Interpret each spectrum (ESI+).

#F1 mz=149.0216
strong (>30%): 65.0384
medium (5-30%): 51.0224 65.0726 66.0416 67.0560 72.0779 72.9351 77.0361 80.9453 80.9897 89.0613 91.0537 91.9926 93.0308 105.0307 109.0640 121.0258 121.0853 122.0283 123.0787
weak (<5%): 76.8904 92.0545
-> Composition C8H5O3+; not identified further. (p = 0.94). Observed at 1058 s.

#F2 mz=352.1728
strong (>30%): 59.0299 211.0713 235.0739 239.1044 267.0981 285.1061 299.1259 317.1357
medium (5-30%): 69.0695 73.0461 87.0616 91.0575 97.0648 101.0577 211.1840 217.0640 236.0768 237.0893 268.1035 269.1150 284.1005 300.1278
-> Composition C18H26NO6+; not identified further. (p = 0.92). Observed at 1314 s.

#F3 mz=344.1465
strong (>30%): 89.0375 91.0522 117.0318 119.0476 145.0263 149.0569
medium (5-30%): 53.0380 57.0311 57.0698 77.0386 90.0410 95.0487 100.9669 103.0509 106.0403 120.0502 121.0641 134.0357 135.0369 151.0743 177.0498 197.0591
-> Composition C19H22NO5+; not identified further. Class: Cinnamic acids and derivatives. (p = 1.00). Observed at 1384 s.

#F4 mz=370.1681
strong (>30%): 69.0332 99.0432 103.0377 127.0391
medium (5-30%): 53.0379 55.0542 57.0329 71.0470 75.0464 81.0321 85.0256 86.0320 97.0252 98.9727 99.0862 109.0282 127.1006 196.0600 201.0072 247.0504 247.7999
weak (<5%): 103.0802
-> Ion C14H28NO10+, likely [M+NH4]+ of C14H24O10; structure open. (p = 0.97). Observed at 304 s.

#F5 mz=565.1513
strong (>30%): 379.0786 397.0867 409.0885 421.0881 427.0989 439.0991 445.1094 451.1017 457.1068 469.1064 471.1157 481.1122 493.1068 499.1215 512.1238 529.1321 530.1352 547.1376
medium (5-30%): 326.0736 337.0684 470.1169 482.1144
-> [M+H]+ of C26H28O14: Isoschaftoside, O=c1cc(-c2ccc(O)cc2)oc2c(C3OC(CO)C(O)C(O)C3O)c(O)c(C3OCC(O)C(O)C3O)c(O)c12, or an isomer much like it. (p = 0.97). Observed at 1264 s.

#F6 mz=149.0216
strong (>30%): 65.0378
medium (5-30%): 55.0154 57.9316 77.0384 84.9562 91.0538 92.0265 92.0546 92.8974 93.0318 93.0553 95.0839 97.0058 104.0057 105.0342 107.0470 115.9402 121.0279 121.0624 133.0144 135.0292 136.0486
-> Composition C8H5O3+; not identified further. (p = 0.97). Observed at 963 s.

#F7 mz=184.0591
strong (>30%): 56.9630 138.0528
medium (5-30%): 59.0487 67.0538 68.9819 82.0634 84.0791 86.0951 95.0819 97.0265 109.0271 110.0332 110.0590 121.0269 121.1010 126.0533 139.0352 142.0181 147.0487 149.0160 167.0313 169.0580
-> Ion C8H10NO4+, likely [M+H]+ of C8H9NO4; structure open. (p = 0.90). Observed at 159 s.
Ranked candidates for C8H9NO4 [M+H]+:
- 0.23 Dihydroxyphenylglycine, NC(C(=O)O)c1cc(O)cc(O)c1
- 0.06 2-(4-hydroxy-3-methyl-6-oxo-1H-pyridin-2-yl)acetic acid, Cc1c(O)cc(O)nc1CC(=O)O
- 0.71 none of these

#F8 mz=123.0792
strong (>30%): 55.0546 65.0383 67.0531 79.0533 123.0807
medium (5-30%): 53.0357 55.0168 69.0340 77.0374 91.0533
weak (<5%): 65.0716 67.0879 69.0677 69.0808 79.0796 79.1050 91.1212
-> Composition C8H11O+; not identified further. (p = 0.98). Observed at 2320 s.

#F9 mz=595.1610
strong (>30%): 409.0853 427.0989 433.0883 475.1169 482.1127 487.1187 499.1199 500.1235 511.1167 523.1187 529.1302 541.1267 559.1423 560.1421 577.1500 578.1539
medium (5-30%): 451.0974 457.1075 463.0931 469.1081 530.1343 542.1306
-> Composition C27H31O15+; not identified further. (p = 1.00). Observed at 1269 s.

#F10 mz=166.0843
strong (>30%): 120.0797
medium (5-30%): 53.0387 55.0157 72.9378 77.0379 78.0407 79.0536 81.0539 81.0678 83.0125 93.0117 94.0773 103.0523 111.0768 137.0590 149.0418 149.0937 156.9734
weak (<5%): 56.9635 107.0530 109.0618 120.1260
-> Ion C9H12NO2+, likely [M+H]+ of C9H11NO2; structure open. (p = 0.91). Observed at 202 s.
Ranked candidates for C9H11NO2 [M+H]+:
- 0.19 Phenylalanine, NC(Cc1ccccc1)C(=O)O
- 0.81 none of these

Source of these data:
Source: Brachypodium distachyon
Instrument: 6520 Quadrupole Time-of-Flight LC/MS
Study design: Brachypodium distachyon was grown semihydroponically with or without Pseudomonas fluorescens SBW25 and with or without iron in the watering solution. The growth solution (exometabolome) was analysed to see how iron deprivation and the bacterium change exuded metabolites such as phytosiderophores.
Run details: strain: Bd21 and SBW25; material: plant growth solution
Project: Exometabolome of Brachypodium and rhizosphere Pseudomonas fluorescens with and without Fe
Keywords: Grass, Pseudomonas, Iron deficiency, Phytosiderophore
